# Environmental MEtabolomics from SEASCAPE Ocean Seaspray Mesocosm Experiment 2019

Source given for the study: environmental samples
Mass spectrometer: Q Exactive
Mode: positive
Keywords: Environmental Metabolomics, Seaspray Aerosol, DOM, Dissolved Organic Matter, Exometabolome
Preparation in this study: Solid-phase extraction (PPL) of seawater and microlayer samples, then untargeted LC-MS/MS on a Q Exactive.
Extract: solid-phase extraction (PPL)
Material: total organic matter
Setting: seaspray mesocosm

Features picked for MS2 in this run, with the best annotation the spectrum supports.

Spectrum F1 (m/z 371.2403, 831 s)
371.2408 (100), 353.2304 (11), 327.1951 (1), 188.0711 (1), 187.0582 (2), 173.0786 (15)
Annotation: Ion C18H36NaO6+, likely [M+Na]+ of C18H36O6; structure open.
Fragment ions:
- m/z 371.2408 C18H36NaO6+ precursor
- m/z 353.2304 C18H34NaO5+ loss of H2O
- m/z 187.0582 C6H12NaO5+ loss of C12H24O
- m/z 173.0786 C6H14NaO4+ loss of C12H22O2

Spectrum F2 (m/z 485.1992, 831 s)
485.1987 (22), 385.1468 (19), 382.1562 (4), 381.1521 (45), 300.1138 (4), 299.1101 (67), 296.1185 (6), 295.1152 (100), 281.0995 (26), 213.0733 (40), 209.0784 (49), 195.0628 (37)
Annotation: Ion C21H34NaO11+, likely [M+Na]+ of C21H34O11; structure open. Class: Carboxylic acids and derivatives.
Fragment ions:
- m/z 485.1987 C21H34NaO11+ precursor
- m/z 385.1468 C16H26NaO9+ loss of C5H8O2
- m/z 381.1521 C17H26NaO8+ loss of C4H8O3
- m/z 299.1101 C12H20NaO7+ loss of C9H14O4
- m/z 295.1152 C13H20NaO6+ loss of C8H14O5
- m/z 281.0995 C12H18NaO6+
- m/z 213.0733 C8H14NaO5+
- m/z 209.0784 C9H14NaO4+
- m/z 195.0628 C8H12NaO4+
Candidates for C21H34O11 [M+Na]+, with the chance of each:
- COC(=O)CC(C)OC(=O)CC(C)OC(=O)CC(C)OC(=O)CC(C)OC(=O)CC(C)O (in silico): 0.23
- other: 0.77

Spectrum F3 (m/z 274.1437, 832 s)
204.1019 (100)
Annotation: Composition C16H20NO3+; not identified further.
Fragment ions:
- m/z 204.1019 C12H14NO2+ loss of C4H6O

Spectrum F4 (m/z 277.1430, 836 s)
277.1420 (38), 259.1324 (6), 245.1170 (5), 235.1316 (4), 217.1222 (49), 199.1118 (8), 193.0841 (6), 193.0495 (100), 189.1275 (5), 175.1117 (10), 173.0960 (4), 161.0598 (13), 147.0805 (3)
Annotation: Composition C16H21O4+; not identified further.
Fragment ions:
- m/z 277.1420 C16H21O4+ precursor
- m/z 259.1324 C16H19O3+ loss of H2O
- m/z 245.1170 C15H17O3+ loss of CH4O
- m/z 217.1222 C14H17O2+ loss of C2H4O2
- m/z 199.1118 C14H15O+ loss of C2H6O3
- m/z 193.0495 C10H9O4+ loss of C6H12
- m/z 189.1275 C13H17O+ loss of C3H4O3
- m/z 175.1117 C12H15O+ loss of C4H6O3
- m/z 173.0960 C12H13O+ loss of C4H8O3
- m/z 161.0598 C10H9O2+ loss of C6H12O2

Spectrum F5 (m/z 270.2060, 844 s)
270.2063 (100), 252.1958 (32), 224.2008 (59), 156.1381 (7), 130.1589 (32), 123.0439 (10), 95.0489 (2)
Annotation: Ion C15H28NO3+, likely [M+H]+ of C15H27NO3; structure open.
Fragment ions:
- m/z 270.2063 C15H28NO3+ precursor
- m/z 252.1958 C15H26NO2+ loss of H2O
- m/z 224.2008 C14H26NO+ loss of CH2O2
- m/z 156.1381 C9H18NO+ loss of C6H10O2
- m/z 130.1589 C8H20N+ loss of C7H8O3
- m/z 123.0439 C7H7O2+ loss of C8H21NO

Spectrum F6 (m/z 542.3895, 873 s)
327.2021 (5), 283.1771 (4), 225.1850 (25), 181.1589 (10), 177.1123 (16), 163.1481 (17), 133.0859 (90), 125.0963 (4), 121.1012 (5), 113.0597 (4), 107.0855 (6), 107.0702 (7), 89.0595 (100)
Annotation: Ion C26H56NO10+, likely [M+NH4]+ of C26H52O10; structure open.
Fragment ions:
- m/z 327.2021 C14H31O8+
- m/z 225.1850 C14H25O2+
- m/z 181.1589 C12H21O+
- m/z 177.1123 C8H17O4+
- m/z 163.1481 C12H19+
- m/z 133.0859 C6H13O3+
- m/z 121.1012 C9H13+
- m/z 107.0855 C8H11+
- m/z 107.0702 C4H11O3+
- m/z 89.0595 C4H9O2+

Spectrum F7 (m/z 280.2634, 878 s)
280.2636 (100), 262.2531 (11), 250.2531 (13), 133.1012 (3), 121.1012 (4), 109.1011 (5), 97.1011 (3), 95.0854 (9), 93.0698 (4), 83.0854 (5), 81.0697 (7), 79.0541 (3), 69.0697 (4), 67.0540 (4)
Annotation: Composition C18H34NO+; not identified further.
Fragment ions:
- m/z 280.2636 C18H34NO+ precursor
- m/z 262.2531 C18H32N+ loss of H2O
- m/z 250.2531 C17H32N+ loss of CH2O
- m/z 133.1012 C10H13+ loss of C8H21NO
- m/z 121.1012 C9H13+ loss of C9H21NO
- m/z 109.1011 C8H13+ loss of C10H21NO
- m/z 97.1011 C7H13+ loss of C11H21NO
- m/z 95.0854 C7H11+ loss of C11H23NO
- m/z 93.0698 C7H9+ loss of C11H25NO
- m/z 83.0854 C6H11+ loss of C12H23NO
- m/z 81.0697 C6H9+ loss of C12H25NO
- m/z 79.0541 C6H7+
- m/z 69.0697 C5H9+
- m/z 67.0540 C5H7+

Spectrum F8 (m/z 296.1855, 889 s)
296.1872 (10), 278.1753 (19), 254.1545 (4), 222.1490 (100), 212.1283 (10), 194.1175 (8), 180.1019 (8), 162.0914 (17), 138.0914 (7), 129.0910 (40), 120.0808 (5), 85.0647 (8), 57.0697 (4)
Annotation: Ion C16H26NO4+, likely [M+H]+ of C16H25NO4; structure open.
Fragment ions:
- m/z 296.1872 C16H26NO4+ precursor
- m/z 278.1753 C16H24NO3+ loss of H2O
- m/z 222.1490 C13H20NO2+ loss of C3H6O2
- m/z 212.1283 C11H18NO3+ loss of C5H8O
- m/z 194.1175 C11H16NO2+ loss of C5H10O2
- m/z 180.1019 C10H14NO2+ loss of C6H12O2
- m/z 162.0914 C10H12NO+ loss of C6H14O3
- m/z 138.0914 C8H12NO+ loss of C8H14O3
- m/z 129.0910 C7H13O2+ loss of C9H13NO2
- m/z 120.0808 C8H10N+ loss of C8H16O4
- m/z 85.0647 C5H9O+
- m/z 57.0697 C4H9+

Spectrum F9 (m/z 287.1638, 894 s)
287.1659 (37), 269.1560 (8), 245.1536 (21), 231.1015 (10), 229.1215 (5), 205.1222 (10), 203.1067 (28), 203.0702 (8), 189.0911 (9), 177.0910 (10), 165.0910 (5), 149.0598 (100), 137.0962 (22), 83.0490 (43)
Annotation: Composition C18H23O3+; not identified further.
Fragment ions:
- m/z 287.1659 C18H23O3+ precursor
- m/z 245.1536 C16H21O2+ loss of C2H2O
- m/z 231.1015 C14H15O3+ loss of C4H8
- m/z 229.1215 C15H17O2+ loss of C3H6O
- m/z 205.1222 C13H17O2+ loss of C5H6O
- m/z 203.1067 C13H15O2+ loss of C5H8O
- m/z 203.0702 C12H11O3+ loss of C6H12
- m/z 189.0911 C12H13O2+ loss of C6H10O
- m/z 177.0910 C11H13O2+ loss of C7H10O
- m/z 165.0910 C10H13O2+ loss of C8H10O
- m/z 149.0598 C9H9O2+ loss of C9H14O
- m/z 137.0962 C9H13O+ loss of C9H10O2
- m/z 83.0490 C5H7O+

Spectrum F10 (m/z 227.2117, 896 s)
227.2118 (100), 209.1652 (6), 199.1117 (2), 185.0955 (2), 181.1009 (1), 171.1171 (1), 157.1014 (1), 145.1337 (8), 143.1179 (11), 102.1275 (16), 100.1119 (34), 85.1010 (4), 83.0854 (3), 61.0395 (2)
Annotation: Ion C13H27N2O+, likely [M+H]+ of C13H26N2O; structure open.
Fragment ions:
- m/z 227.2118 C13H27N2O+ precursor
- m/z 145.1337 C7H17N2O+ loss of C6H10
- m/z 143.1179 C7H15N2O+ loss of C6H12
- m/z 102.1275 C6H16N+ loss of C7H11NO
- m/z 100.1119 C6H14N+ loss of C7H13NO
- m/z 85.1010 C6H13+ loss of C7H14N2O
- m/z 83.0854 C6H11+ loss of C7H16N2O
Candidates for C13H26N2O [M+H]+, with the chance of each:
- 1-cyclohexyl-3-(3-methylpentan-2-yl)urea, CCC(C)C(C)NC(=O)NC1CCCCC1: 0.09
- 1-cyclohexyl-3-(3,3-dimethylbutan-2-yl)urea, CC(NC(=O)NC1CCCCC1)C(C)(C)C: 0.06
- other: 0.85

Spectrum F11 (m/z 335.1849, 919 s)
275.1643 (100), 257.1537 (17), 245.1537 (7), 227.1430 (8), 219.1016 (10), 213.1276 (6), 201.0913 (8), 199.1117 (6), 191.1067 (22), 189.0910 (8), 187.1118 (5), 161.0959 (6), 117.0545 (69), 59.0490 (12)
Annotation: Composition C19H27O5+; not identified further.
Fragment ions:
- m/z 275.1643 C17H23O3+ loss of C2H4O2
- m/z 257.1537 C17H21O2+ loss of C2H6O3
- m/z 245.1537 C16H21O2+ loss of C3H6O3
- m/z 227.1430 C16H19O+ loss of C3H8O4
- m/z 219.1016 C13H15O3+ loss of C6H12O2
- m/z 213.1276 C15H17O+ loss of C4H10O4
- m/z 201.0913 C13H13O2+ loss of C6H14O3
- m/z 199.1117 C14H15O+ loss of C5H12O4
- m/z 191.1067 C12H15O2+ loss of C7H12O3
- m/z 189.0910 C12H13O2+ loss of C7H14O3
- m/z 187.1118 C13H15O+ loss of C6H12O4
- m/z 161.0959 C11H13O+ loss of C8H14O4
- m/z 117.0545 C5H9O3+
- m/z 59.0490 C3H7O+

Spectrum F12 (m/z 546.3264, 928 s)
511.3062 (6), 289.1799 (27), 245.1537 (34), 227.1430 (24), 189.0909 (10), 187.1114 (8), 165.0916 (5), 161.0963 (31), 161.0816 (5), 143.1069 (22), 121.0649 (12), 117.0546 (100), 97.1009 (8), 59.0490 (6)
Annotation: Ion C27H48NO10+, likely [M+NH4]+ of C27H44O10; structure open.
Fragment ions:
- m/z 289.1799 C18H25O3+
- m/z 245.1537 C16H21O2+
- m/z 227.1430 C16H19O+
- m/z 189.0909 C12H13O2+
- m/z 187.1114 C13H15O+
- m/z 165.0916 C10H13O2+
- m/z 161.0963 C11H13O+
- m/z 161.0816 C7H13O4+
- m/z 143.1069 C8H15O2+
- m/z 121.0649 C8H9O+
- m/z 117.0546 C5H9O3+
- m/z 97.1009 C7H13+
- m/z 59.0490 C3H7O+

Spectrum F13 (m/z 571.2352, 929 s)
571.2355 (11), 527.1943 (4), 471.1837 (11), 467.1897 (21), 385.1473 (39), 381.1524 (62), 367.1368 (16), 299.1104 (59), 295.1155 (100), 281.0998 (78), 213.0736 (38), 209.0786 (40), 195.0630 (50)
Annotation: Ion C25H40NaO13+, likely [M+Na]+ of C25H40O13; structure open. Class: Carboxylic acids and derivatives.
Fragment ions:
- m/z 571.2355 C25H40NaO13+ precursor
- m/z 471.1837 C20H32NaO11+ loss of C5H8O2
- m/z 385.1473 C16H26NaO9+ loss of C9H14O4
- m/z 381.1524 C17H26NaO8+ loss of C8H14O5
- m/z 367.1368 C16H24NaO8+
- m/z 299.1104 C12H20NaO7+
- m/z 295.1155 C13H20NaO6+
- m/z 281.0998 C12H18NaO6+
- m/z 213.0736 C8H14NaO5+
- m/z 209.0786 C9H14NaO4+
- m/z 195.0630 C8H12NaO4+
Candidates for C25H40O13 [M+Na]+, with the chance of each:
- COC(=O)CC(C)OC(=O)CC(C)OC(=O)CC(C)OC(=O)CC(C)OC(=O)CC(C)OC(=O)CC(C)O (in silico): 0.18
- CCC(O)C(=O)OC(CC)C(=O)OC(CC)C(=O)OC(CC)C(=O)OC(CC)C(=O)OC(CC)C(=O)OC: 0.04
- other: 0.78

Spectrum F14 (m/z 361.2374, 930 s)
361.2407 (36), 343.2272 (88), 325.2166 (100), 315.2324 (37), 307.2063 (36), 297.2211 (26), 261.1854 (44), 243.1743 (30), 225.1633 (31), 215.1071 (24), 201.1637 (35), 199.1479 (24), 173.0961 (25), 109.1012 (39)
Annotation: Composition C22H33O4+; not identified further.
Fragment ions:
- m/z 361.2407 C22H33O4+ precursor
- m/z 343.2272 C22H31O3+ loss of H2O
- m/z 325.2166 C22H29O2+ loss of 2 H2O
- m/z 315.2324 C21H31O2+ loss of CH2O2
- m/z 307.2063 C22H27O+ loss of 3 H2O
- m/z 297.2211 C21H29O+ loss of CH2O2 + H2O
- m/z 261.1854 C17H25O2+ loss of C5H8O2
- m/z 243.1743 C17H23O+ loss of C5H10O3
- m/z 225.1633 C17H21+ loss of C5H12O4
- m/z 215.1071 C14H15O2+ loss of C8H18O2
- m/z 201.1637 C15H21+ loss of C7H12O4
- m/z 199.1479 C15H19+ loss of C7H14O4
- m/z 173.0961 C12H13O+ loss of C10H20O3
- m/z 109.1012 C8H13+

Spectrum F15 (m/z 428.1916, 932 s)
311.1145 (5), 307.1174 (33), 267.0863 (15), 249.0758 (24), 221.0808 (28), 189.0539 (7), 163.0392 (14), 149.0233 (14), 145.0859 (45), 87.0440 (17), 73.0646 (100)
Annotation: Ion C20H30NO9+, likely [M+NH4]+ of C20H26O9; structure open.
Fragment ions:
- m/z 307.1174 C16H19O6+ loss of C4H11NO3
- m/z 267.0863 C13H15O6+ loss of C7H15NO3
- m/z 249.0758 C13H13O5+ loss of C7H17NO4
- m/z 221.0808 C12H13O4+
- m/z 189.0539 C11H9O3+
- m/z 163.0392 C9H7O3+
- m/z 149.0233 C8H5O3+
- m/z 145.0859 C7H13O3+
- m/z 87.0440 C4H7O2+
- m/z 73.0646 C4H9O+

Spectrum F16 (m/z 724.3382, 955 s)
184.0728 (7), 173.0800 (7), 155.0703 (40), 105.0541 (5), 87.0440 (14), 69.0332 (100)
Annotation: Ion C32H54NO17+, likely [M+NH4]+ of C32H50O17; structure open.
Fragment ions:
- m/z 173.0800 C8H13O4+
- m/z 155.0703 C8H11O3+
- m/z 105.0541 C4H9O3+
- m/z 87.0440 C4H7O2+
- m/z 69.0332 C4H5O+
Candidates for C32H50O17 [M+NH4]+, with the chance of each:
- CC(O)CC(=O)OC(C)CC(=O)OC(C)CC(=O)OC(C)CC(=O)OC(C)CC(=O)OC(C)CC(=O)OC(C)CC(=O)OC(C)CC(=O)O (in silico): 0.23
- other: 0.77

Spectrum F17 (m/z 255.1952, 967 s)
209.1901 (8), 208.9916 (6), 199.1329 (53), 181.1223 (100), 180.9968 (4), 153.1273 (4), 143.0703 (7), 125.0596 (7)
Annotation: Composition C15H27O3+; not identified further.
Fragment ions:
- m/z 209.1901 C14H25O+ loss of CH2O2
- m/z 199.1329 C11H19O3+ loss of C4H8
- m/z 181.1223 C11H17O2+ loss of C4H10O
- m/z 143.0703 C7H11O3+ loss of C8H16
- m/z 125.0596 C7H9O2+ loss of C8H18O

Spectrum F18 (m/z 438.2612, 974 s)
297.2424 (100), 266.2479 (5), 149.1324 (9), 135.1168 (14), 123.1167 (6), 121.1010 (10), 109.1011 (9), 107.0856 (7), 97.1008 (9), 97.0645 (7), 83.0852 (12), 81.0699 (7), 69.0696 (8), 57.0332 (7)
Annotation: [M+H]+ of LPE 15:1, C20H40NO7P (rule-based lipid annotation). The chain is known only by its carbons and double bonds.
Fragment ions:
- m/z 297.2424 C18H33O3+ loss of C2H8NO4P
- m/z 266.2479 C17H32NO+ loss of C3H9O6P
- m/z 149.1324 C11H17+
- m/z 135.1168 C10H15+
- m/z 123.1167 C9H15+
- m/z 121.1010 C9H13+
- m/z 109.1011 C8H13+
- m/z 107.0856 C8H11+
- m/z 97.1008 C7H13+
- m/z 97.0645 C6H9O+
- m/z 83.0852 C6H11+
- m/z 81.0699 C6H9+
- m/z 69.0696 C5H9+
- m/z 57.0332 C3H5O+

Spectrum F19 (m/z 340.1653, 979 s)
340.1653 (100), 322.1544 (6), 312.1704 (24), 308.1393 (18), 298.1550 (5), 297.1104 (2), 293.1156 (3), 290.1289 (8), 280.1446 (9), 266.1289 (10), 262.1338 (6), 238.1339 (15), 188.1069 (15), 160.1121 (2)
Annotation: Ion C19H22N3O3+, likely [M+H]+ of C19H21N3O3; structure open.
Fragment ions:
- m/z 340.1653 C19H22N3O3+ precursor
- m/z 322.1544 C19H20N3O2+ loss of H2O
- m/z 312.1704 C18H22N3O2+ loss of CO
- m/z 308.1393 C18H18N3O2+ loss of CH4O
- m/z 298.1550 C17H20N3O2+ loss of C2H2O
- m/z 293.1156 C17H15N3O2+•
- m/z 290.1289 C18H16N3O+ loss of CH6O2
- m/z 280.1446 C17H18N3O+ loss of C2H4O2
- m/z 266.1289 C16H16N3O+ loss of C3H6O2
- m/z 262.1338 C17H16N3+ loss of C2H6O3
- m/z 238.1339 C15H16N3+ loss of C4H6O3
- m/z 188.1069 C12H14NO+ loss of C7H8N2O2
- m/z 160.1121 C11H14N+ loss of C8H8N2O3

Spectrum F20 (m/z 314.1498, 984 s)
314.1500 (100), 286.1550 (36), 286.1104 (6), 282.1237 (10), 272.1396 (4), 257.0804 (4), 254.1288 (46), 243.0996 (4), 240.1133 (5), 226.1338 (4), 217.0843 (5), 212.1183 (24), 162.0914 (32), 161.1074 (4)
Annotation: Ion C17H20N3O3+, likely [M+H]+ of C17H19N3O3; structure open.
Fragment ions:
- m/z 314.1500 C17H20N3O3+ precursor
- m/z 286.1550 C16H20N3O2+ loss of CO
- m/z 282.1237 C16H16N3O2+ loss of CH4O
- m/z 272.1396 C15H18N3O2+ loss of C2H2O
- m/z 254.1288 C15H16N3O+ loss of C2H4O2
- m/z 240.1133 C14H14N3O+ loss of C3H6O2
- m/z 226.1338 C14H16N3+ loss of C3H4O3
- m/z 217.0843 C11H11N3O2+•
- m/z 212.1183 C13H14N3+ loss of C4H6O3
- m/z 162.0914 C10H12NO+ loss of C7H8N2O2
- m/z 161.1074 C10H13N2+ loss of C7H7NO3

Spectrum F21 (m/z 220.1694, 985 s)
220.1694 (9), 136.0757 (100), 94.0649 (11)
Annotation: Ion C14H22NO+, likely [M+H]+ of C14H21NO; structure open.
Fragment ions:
- m/z 220.1694 C14H22NO+ precursor
- m/z 136.0757 C8H10NO+ loss of C6H12
- m/z 94.0649 C6H8N+ loss of C8H14O

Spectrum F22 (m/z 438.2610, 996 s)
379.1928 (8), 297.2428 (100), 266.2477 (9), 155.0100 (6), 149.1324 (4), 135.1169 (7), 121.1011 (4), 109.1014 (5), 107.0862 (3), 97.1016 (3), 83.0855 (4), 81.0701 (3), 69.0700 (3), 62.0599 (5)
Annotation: Level 3: LPE 15:1 | C20H40NO7P | [M+H]+.
Fragment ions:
- m/z 297.2428 C18H33O3+ loss of C2H8NO4P
- m/z 266.2477 C17H32NO+ loss of C3H9O6P
- m/z 155.0100 C3H8O5P+
- m/z 149.1324 C11H17+
- m/z 135.1169 C10H15+
- m/z 121.1011 C9H13+
- m/z 109.1014 C8H13+
- m/z 62.0599 C2H8NO+

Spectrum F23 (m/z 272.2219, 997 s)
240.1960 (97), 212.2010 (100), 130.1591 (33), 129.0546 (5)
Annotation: Composition C15H30NO3+; not identified further.
Fragment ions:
- m/z 240.1960 C14H26NO2+ loss of CH4O
- m/z 212.2010 C13H26NO+ loss of C2H4O2
- m/z 130.1591 C8H20N+ loss of C7H10O3
- m/z 129.0546 C6H9O3+ loss of C9H21N

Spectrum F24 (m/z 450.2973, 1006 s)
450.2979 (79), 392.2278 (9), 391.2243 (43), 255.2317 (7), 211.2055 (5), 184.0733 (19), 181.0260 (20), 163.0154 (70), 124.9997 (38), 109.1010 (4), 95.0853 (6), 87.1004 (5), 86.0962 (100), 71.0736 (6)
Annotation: Composition C22H45NO6P+; not identified further.
Fragment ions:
- m/z 450.2979 C22H45NO6P+ precursor
- m/z 391.2243 C19H36O6P+ loss of C3H9N
- m/z 255.2317 C16H31O2+ loss of C6H14NO4P
- m/z 211.2055 C14H27O+
- m/z 184.0733 C5H15NO4P+
- m/z 181.0260 C5H10O5P+
- m/z 163.0154 C5H8O4P+
- m/z 124.9997 C2H6O4P+
- m/z 109.1010 C8H13+
- m/z 95.0853 C7H11+
- m/z 86.0962 C5H12N+

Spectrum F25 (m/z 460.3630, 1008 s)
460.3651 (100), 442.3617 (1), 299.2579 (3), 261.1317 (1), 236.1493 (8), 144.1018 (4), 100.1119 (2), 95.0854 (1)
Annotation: Fragments are those of a lyso-DGTS or lyso-DGTA betaine lipid. Mass fits LDGTS 15:0, C25H49NO6, as [M+H]+.
Fragment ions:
- m/z 460.3651 C25H50NO6+ precursor
- m/z 299.2579 C18H35O3+ loss of C7H15NO3
- m/z 236.1493 C10H22NO5+
- m/z 144.1018 C7H14NO2+
- m/z 100.1119 C6H14N+
- m/z 95.0854 C7H11+

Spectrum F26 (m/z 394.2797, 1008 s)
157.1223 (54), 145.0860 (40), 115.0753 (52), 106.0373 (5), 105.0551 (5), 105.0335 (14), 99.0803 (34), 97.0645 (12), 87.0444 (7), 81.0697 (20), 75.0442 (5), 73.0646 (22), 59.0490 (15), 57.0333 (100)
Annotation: Ion C19H40NO7+, likely [M+NH4]+ of C19H36O7; structure open.
Fragment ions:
- m/z 157.1223 C9H17O2+
- m/z 145.0860 C7H13O3+
- m/z 115.0753 C6H11O2+
- m/z 105.0551 C4H9O3+
- m/z 105.0335 C7H5O+
- m/z 99.0803 C6H11O+
- m/z 97.0645 C6H9O+
- m/z 87.0444 C4H7O2+
- m/z 81.0697 C6H9+
- m/z 75.0442 C3H7O2+
- m/z 73.0646 C4H9O+
- m/z 59.0490 C3H7O+
- m/z 57.0333 C3H5O+

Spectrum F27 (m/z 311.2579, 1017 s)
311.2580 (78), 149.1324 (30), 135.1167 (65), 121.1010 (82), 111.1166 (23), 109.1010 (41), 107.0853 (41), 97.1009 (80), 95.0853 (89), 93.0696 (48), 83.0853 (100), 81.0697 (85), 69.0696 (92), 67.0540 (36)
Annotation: Composition C19H35O3+; not identified further. Class: Glycerolipids. May be an in-source fragment.
Fragment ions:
- m/z 311.2580 C19H35O3+ precursor
- m/z 149.1324 C11H17+ loss of C8H18O3
- m/z 135.1167 C10H15+ loss of C9H20O3
- m/z 121.1010 C9H13+ loss of C10H22O3
- m/z 111.1166 C8H15+
- m/z 109.1010 C8H13+
- m/z 107.0853 C8H11+
- m/z 97.1009 C7H13+
- m/z 95.0853 C7H11+
- m/z 93.0696 C7H9+
- m/z 83.0853 C6H11+
- m/z 81.0697 C6H9+
- m/z 69.0696 C5H9+
- m/z 67.0540 C5H7+

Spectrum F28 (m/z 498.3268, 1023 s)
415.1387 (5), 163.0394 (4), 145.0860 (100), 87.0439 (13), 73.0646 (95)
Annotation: Ion C23H48NO10+, likely [M+NH4]+ of C23H44O10; structure open. Class: Carboxylic acids and derivatives.
Fragment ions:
- m/z 145.0860 C7H13O3+
- m/z 87.0439 C4H7O2+
- m/z 73.0646 C4H9O+

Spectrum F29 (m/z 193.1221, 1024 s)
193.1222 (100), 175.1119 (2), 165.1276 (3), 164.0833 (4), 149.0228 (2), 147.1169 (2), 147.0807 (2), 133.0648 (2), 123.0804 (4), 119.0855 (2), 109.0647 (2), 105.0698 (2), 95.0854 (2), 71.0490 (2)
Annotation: Composition C12H17O2+; not identified further.
Fragment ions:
- m/z 193.1222 C12H17O2+ precursor
- m/z 175.1119 C12H15O+ loss of H2O
- m/z 165.1276 C11H17O+ loss of CO
- m/z 164.0833 C10H12O2+•
- m/z 147.1169 C11H15+ loss of CH2O2
- m/z 147.0807 C10H11O+ loss of C2H6O
- m/z 133.0648 C9H9O+ loss of C3H8O
- m/z 123.0804 C8H11O+ loss of C4H6O
- m/z 119.0855 C9H11+ loss of C3H6O2
- m/z 109.0647 C7H9O+ loss of C5H8O
- m/z 105.0698 C8H9+ loss of C4H8O2
- m/z 95.0854 C7H11+ loss of C5H6O2
- m/z 71.0490 C4H7O+ loss of C8H10O

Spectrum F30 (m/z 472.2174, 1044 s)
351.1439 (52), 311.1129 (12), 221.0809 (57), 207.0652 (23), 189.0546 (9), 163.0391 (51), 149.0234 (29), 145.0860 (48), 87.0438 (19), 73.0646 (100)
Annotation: Ion C22H34NO10+, likely [M+NH4]+ of C22H30O10; structure open.
Fragment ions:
- m/z 351.1439 C18H23O7+ loss of C4H11NO3
- m/z 311.1129 C15H19O7+ loss of C7H15NO3
- m/z 221.0809 C12H13O4+
- m/z 207.0652 C11H11O4+
- m/z 189.0546 C11H9O3+
- m/z 163.0391 C9H7O3+
- m/z 149.0234 C8H5O3+
- m/z 145.0860 C7H13O3+
- m/z 87.0438 C4H7O2+
- m/z 73.0646 C4H9O+

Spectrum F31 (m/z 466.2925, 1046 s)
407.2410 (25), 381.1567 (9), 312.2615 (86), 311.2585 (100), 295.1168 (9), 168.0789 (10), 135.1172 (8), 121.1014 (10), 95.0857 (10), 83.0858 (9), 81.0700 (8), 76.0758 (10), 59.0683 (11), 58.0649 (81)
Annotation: Ion C22H45NO7P+, likely [M+H]+ of C22H44NO7P; structure open.
Fragment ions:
- m/z 311.2585 C19H35O3+ loss of C3H10NO4P
- m/z 168.0789 C5H15NO3P+
- m/z 135.1172 C10H15+
- m/z 121.1014 C9H13+
- m/z 95.0857 C7H11+
- m/z 83.0858 C6H11+
- m/z 81.0700 C6H9+
- m/z 76.0758 C3H10NO+
- m/z 58.0649 C3H8N+
Candidates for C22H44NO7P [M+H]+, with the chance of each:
- CCCCCCC=CCCCCCCCC(=O)OCC(O)COP(=O)(O)OCCNC (in silico): 0.21
- other: 0.79

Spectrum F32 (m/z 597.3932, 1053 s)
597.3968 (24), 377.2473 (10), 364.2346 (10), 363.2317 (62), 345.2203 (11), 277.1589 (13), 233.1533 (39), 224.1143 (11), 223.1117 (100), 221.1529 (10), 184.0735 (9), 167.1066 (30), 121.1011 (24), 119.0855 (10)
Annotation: Composition C40H53O4+; not identified further. Class: Prenol lipids.
Fragment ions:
- m/z 597.3968 C40H53O4+ precursor
- m/z 377.2473 C26H33O2+
- m/z 363.2317 C25H31O2+
- m/z 345.2203 C25H29O+
- m/z 277.1589 C20H21O+
- m/z 233.1533 C15H21O2+
- m/z 223.1117 C16H15O+
- m/z 221.1529 C14H21O2+
- m/z 167.1066 C10H15O2+
- m/z 121.1011 C9H13+
- m/z 119.0855 C9H11+

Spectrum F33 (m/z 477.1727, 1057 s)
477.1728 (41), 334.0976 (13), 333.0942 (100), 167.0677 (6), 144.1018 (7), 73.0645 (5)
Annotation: Composition C22H30NaO10+; not identified further.
Fragment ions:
- m/z 477.1728 C22H30NaO10+ precursor
- m/z 333.0942 C15H18NaO7+ loss of C7H12O3
- m/z 167.0677 C7H12NaO3+
- m/z 73.0645 C4H9O+
